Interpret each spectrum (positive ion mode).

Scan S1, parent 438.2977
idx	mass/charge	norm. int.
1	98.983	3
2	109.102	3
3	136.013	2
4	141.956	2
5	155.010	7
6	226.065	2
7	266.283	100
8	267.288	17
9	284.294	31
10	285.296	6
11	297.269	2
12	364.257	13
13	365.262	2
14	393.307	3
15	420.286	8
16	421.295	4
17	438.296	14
Tentative: LPE O-16:1 (C21H44NO6P, [M+H]+). RT 532 s.
Peak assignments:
438.296: C21H45NO6P+ precursor
420.286: C21H43NO5P+ (loss of H2O)
364.257: C18H39NO4P+ (loss of C3H6O2)
284.294: C18H38NO+ (loss of C3H7O5P)
266.283: C18H36N+ (loss of C3H9O6P)
155.010: C3H8O5P+
98.983: H4O4P+

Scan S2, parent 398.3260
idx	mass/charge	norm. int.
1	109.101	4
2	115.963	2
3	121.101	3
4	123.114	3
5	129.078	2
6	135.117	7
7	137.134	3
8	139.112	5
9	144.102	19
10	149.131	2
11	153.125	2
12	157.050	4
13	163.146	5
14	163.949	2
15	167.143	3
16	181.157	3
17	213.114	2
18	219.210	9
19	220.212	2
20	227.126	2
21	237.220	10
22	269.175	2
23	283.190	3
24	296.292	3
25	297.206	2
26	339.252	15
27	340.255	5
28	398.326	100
The ion is C23H44NO4+. Likely class: Fatty Acyls. Confidence 1.00. RT 520 s.
Peak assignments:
398.326: C23H44NO4+ precursor
339.252: C20H35O4+ (loss of C3H9N)
297.206: C17H29O4+ (loss of C6H15N)
296.292: C19H38NO+ (loss of C4H6O3)
283.190: C16H27O4+ (loss of C7H17N)
269.175: C15H25O4+ (loss of C8H19N)
237.220: C16H29O+ (loss of C7H15NO3)
227.126: C12H19O4+ (loss of C11H25N)
219.210: C16H27+ (loss of C7H17NO4)
181.157: C12H21O+
167.143: C11H19O+
163.146: C12H19+
157.050: C7H9O4+
153.125: C10H17O+
149.131: C11H17+
144.102: C7H14NO2+
139.112: C9H15O+
135.117: C10H15+
121.101: C9H13+
109.101: C8H13+

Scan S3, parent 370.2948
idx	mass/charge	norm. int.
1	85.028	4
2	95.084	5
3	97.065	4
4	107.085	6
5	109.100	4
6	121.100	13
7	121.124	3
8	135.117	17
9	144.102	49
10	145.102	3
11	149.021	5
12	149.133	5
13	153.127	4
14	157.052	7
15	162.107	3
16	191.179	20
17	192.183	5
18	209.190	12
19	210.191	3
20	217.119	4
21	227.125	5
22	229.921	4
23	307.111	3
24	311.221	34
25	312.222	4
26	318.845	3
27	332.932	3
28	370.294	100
The ion is C21H40NO4+. Likely class: Fatty Acyls. Confidence 0.99. RT 476 s.
Peak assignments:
370.294: C21H40NO4+ precursor
311.221: C18H31O4+ (loss of C3H9N)
227.125: C12H19O4+ (loss of C9H21N)
209.190: C14H25O+ (loss of C7H15NO3)
191.179: C14H23+ (loss of C7H17NO4)
153.127: C10H17O+
149.133: C11H17+
144.102: C7H14NO2+
135.117: C10H15+
121.100: C9H13+
109.100: C8H13+
107.085: C8H11+
97.065: C6H9O+
95.084: C7H11+
85.028: C4H5O2+

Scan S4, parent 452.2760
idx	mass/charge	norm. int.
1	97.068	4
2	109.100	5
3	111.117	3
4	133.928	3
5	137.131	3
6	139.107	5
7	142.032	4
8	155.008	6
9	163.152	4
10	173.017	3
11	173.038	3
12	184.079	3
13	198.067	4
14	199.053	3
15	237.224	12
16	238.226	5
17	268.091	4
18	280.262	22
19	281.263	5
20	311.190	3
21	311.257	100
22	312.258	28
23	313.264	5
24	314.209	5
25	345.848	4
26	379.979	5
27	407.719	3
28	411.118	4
Lipid: LPE 16:1 (C21H42NO7P, [M+H]+). The chain is known only by its carbons and double bonds. RT 489 s.
Peak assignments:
311.257: C19H35O3+ (loss of C2H8NO4P)
280.262: C18H34NO+ (loss of C3H9O6P)
109.100: C8H13+

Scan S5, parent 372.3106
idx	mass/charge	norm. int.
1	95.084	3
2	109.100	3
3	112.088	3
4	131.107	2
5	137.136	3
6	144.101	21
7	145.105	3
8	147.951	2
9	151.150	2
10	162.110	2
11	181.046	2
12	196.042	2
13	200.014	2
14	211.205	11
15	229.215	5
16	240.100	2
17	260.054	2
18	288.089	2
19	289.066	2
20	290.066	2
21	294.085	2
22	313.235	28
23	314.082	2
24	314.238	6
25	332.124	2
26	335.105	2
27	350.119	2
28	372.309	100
The ion is C21H42NO4+. Likely class: Fatty Acyls. Confidence 0.98. RT 502 s.
Peak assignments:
372.309: C21H42NO4+ precursor
313.235: C18H33O4+ (loss of C3H9N)
229.215: C14H29O2+ (loss of C7H13NO2)
211.205: C14H27O+ (loss of C7H15NO3)
144.101: C7H14NO2+
131.107: C7H15O2+
109.100: C8H13+
95.084: C7H11+

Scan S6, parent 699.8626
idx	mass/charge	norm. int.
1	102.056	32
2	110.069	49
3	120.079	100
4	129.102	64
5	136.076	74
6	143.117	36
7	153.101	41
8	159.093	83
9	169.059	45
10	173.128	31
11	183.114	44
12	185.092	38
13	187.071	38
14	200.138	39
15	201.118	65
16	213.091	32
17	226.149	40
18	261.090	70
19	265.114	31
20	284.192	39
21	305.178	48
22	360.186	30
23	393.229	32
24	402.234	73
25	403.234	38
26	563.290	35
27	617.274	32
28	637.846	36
Unassigned. RT 340 s.

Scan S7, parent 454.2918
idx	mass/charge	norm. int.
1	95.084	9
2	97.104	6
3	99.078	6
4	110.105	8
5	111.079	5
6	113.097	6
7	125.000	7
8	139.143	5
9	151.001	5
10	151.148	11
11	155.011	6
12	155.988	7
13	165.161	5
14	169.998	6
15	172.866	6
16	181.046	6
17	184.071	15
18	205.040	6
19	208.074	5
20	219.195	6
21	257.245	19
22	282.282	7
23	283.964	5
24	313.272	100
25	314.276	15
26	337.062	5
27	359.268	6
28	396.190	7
The ion is C21H45NO7P+. Likely class: Glycerophospholipids. Confidence 0.99. RT 513 s.
Peak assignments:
359.268: C20H40O3P+ (loss of CH5NO4)
313.272: C19H37O3+ (loss of C2H8NO4P)
257.245: C16H33O2+ (loss of C5H12NO5P)
219.195: C12H27O3+
184.071: C5H15NO4P+
151.148: C11H19+
125.000: C2H6O4P+
113.097: C7H13O+
111.079: C7H11O+
95.084: C7H11+

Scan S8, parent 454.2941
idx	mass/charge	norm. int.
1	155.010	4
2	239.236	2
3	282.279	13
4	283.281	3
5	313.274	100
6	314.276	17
Lipid: LPE 16:0 (C21H44NO7P, [M+H]+). Branching and the place of the chain on the backbone are not determined. RT 519 s.
Peak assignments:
313.274: C19H37O3+ (loss of C2H8NO4P)
282.279: C18H36NO+ (loss of C3H9O6P)
155.010: C3H8O5P+

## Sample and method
Species: Homo sapiens
MS platform: maXis
Method: aqueous extract, maXis
Material: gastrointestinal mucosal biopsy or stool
Title: Human dataset
